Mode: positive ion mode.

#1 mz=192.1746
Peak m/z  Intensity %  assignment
95.0855  2  C7H11+
109.1014  2  C8H13+
133.0651  3
134.0957  2  C9H12N+
146.9736  4
148.1119  11  C10H14N+
148.9763  2
169.9903  3
192.1745  100  C13H22N+ precursor
Annotation: The ion is C13H22N+. (p = 0.92). Retention time: 7.4 min.

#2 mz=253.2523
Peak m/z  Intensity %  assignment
55.0546  7  C4H7+
57.0703  100  C4H9+
67.0545  29  C5H7+
69.0702  11  C5H9+
71.0858  95  C5H11+
81.0700  66  C6H9+
83.0856  10  C6H11+
95.0854  33  C7H11+
97.1012  11  C7H13+
109.1012  28  C8H13+
111.1165  7  C8H15+
123.1167  43  C9H15+
141.1272  68  C9H17O+
253.2525  24  C17H33O+ precursor
Annotation: The ion is C17H33O+. Likely class: Fatty Acyls. (p = 1.00). Retention time: 7.1 min.

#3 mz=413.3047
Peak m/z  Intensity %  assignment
81.0700  22  C6H9+
95.0856  20  C7H11+
97.0649  9  C6H9O+
97.1011  7  C7H13+
105.0701  7  C8H9+
109.1013  9  C8H13+
135.1166  23  C10H15+
147.1166  6  C11H15+
149.1323  7  C11H17+
187.1481  6  C14H19+
277.2163  44  C18H29O2+
367.3023  9
395.2968  7
413.3057  100  C27H41O3+ precursor
Annotation: The ion is C27H41O3+. (p = 0.99). Retention time: 7.3 min.

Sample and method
Organism: Rattus
Mass spectrometer: Q Exactive
Preparation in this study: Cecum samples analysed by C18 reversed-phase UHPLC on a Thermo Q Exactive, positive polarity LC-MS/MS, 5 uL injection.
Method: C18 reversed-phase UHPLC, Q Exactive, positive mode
Material: cecum
Project: SEED - Rat Cecum
Keywords: SEED, CMI, rat, cecum
